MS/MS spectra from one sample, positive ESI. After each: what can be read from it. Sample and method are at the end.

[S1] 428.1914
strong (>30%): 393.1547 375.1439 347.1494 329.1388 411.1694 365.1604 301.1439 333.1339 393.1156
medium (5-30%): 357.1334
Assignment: Ion C20H30NO9+, likely [M+NH4]+ of C20H26O9; structure open. Retention time: 5.0 min.
Annotated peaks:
  393.1547 C20H25O8+ (H2O + NH3 lost)
  375.1439 C20H23O7+ (2 H2O + NH3 lost)
  365.1604 C19H25O7+ (CH5NO2 lost)
  357.1334 C20H21O6+ (H9NO3 lost)
  347.1494 C19H23O6+ (CH7NO3 lost)
  333.1339 C18H21O6+ (C2H9NO3 lost)
  329.1388 C19H21O5+ (CH9NO4 lost)
  301.1439 C18H21O4+

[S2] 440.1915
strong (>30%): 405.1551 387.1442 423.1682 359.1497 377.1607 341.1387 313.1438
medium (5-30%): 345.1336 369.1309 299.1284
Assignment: Ion C21H30NO9+, likely [M+NH4]+ of C21H26O9; structure open. Retention time: 5.0 min.
Annotated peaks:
  405.1551 C21H25O8+ (H2O + NH3 lost)
  387.1442 C21H23O7+ (2 H2O + NH3 lost)
  377.1607 C20H25O7+ (CH5NO2 lost)
  359.1497 C20H23O6+ (CH7NO3 lost)
  345.1336 C19H21O6+ (C2H9NO3 lost)
  341.1387 C20H21O5+ (CH9NO4 lost)
  313.1438 C19H21O4+
  299.1284 C18H19O4+

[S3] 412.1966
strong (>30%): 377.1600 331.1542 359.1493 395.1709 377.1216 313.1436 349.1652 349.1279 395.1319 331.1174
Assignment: Ion C20H30NO8+, likely [M+NH4]+ of C20H26O8; structure open. Retention time: 5.1 min.
Annotated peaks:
  395.1709 C20H27O8+ (NH3 lost)
  377.1600 C20H25O7+ (H2O + NH3 lost)
  359.1493 C20H23O6+ (2 H2O + NH3 lost)
  349.1652 C19H25O6+ (CH5NO2 lost)
  331.1542 C19H23O5+ (CH7NO3 lost)
  313.1436 C19H21O4+ (CH9NO4 lost)

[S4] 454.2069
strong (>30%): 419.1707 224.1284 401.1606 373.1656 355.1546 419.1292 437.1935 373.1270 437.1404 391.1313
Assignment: The ion is C22H32NO9+. Retention time: 5.1 min.
Annotated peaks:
  419.1707 C22H27O8+ (H2O + NH3 lost)
  401.1606 C22H25O7+ (2 H2O + NH3 lost)
  373.1656 C21H25O6+ (CH7NO3 lost)
  355.1546 C21H23O5+ (CH9NO4 lost)
  224.1284 C12H18NO3+

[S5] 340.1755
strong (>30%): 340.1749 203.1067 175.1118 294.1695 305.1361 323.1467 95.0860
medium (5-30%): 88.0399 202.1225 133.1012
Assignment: The ion is C17H26NO6+. Retention time: 5.1 min.
Annotated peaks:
  340.1749 precursor
  203.1067 C13H15O2+
  202.1225 C13H16NO+
  175.1118 C12H15O+
  95.0860 C7H11+
  88.0399 C3H6NO2+

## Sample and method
Source given for the study: environmental samples
Instrument: Q Exactive
Preparation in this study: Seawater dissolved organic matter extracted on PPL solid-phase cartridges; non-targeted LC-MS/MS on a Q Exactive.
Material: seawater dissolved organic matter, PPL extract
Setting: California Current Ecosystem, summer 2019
Extract: PPL solid-phase extraction
Study: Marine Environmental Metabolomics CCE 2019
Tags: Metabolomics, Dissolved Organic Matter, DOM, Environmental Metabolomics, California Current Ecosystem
